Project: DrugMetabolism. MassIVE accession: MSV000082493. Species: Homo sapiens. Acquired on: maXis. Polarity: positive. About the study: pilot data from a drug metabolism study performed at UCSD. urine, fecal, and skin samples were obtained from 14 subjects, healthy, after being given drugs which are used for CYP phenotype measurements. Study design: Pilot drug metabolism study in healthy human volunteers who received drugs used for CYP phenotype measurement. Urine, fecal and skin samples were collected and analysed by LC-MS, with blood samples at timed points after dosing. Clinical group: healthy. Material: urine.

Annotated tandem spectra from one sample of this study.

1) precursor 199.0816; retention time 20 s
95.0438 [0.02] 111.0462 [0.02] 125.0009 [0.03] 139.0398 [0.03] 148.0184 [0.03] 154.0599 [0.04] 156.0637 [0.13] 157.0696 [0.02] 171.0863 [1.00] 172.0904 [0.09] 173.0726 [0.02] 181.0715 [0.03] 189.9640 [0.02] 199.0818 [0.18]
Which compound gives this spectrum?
Ion C7H11N4O3+, likely [M+H]+ of C7H10N4O3; structure open.
Assigned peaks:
  199.0818 C7H11N4O3+ precursor
  171.0863 C6H11N4O2+ loss of CO
  154.0599 C6H8N3O2+ loss of CH3NO

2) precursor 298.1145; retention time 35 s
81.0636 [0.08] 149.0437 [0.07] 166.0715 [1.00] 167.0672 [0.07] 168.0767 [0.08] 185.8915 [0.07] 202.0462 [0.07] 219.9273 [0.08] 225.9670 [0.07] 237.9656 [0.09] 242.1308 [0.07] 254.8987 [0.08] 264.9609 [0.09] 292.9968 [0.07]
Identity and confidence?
Composition C11H16N5O5+; not identified further. Class: Purine nucleosides.
Assigned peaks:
  202.0462 C6H8N3O5+ loss of C5H8N2
  167.0672 C4H11N2O5+ loss of C7H5N3
  166.0715 C6H8N5O+ loss of C5H8O4

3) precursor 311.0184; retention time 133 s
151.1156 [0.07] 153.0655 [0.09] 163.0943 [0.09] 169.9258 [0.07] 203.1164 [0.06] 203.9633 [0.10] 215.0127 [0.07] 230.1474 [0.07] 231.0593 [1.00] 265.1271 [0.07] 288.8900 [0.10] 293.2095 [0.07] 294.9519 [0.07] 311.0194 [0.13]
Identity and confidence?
Composition C11H12NaO7S+; not identified further. Another ion of the same compound would help confirm this.
Assigned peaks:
  311.0194 C11H12NaO7S+ precursor
  231.0593 C11H12NaO4+ loss of SO3
  215.0127 C10H8NaO2S+ loss of CH4O5

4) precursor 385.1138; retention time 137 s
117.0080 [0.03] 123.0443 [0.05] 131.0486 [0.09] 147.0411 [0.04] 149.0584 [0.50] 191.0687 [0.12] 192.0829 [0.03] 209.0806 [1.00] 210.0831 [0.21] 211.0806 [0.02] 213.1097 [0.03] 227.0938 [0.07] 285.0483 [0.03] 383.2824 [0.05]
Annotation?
Composition C17H21O10+; not identified further.
Assigned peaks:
  209.0806 C11H13O4+ loss of C6H8O6
  191.0687 C11H11O3+ loss of C6H10O7
  149.0584 C9H9O2+
  131.0486 C9H7O+
  123.0443 C7H7O2+

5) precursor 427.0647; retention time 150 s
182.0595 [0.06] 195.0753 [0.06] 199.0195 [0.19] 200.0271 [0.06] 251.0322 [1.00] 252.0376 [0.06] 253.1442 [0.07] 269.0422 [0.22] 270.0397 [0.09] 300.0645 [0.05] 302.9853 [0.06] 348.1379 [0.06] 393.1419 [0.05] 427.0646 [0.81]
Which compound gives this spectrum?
Ion C19H16NaO10+, likely [M+Na]+ of C19H16O10; structure open.
Assigned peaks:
  427.0646 C19H16NaO10+ precursor
  199.0195 C6H8NaO6+
  195.0753 C12H12NaO+
Ranked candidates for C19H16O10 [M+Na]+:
  6% urolithin A 8-O-glucuronide, O=C(O)C1OC(Oc2ccc3c(c2)c(=O)oc2cc(O)ccc23)C(O)C(O)C1O
  5% O=C(O)C1OC(Oc2ccc3c(c2)oc(=O)c2cc(O)ccc23)C(O)C(O)C1O
  89% not listed
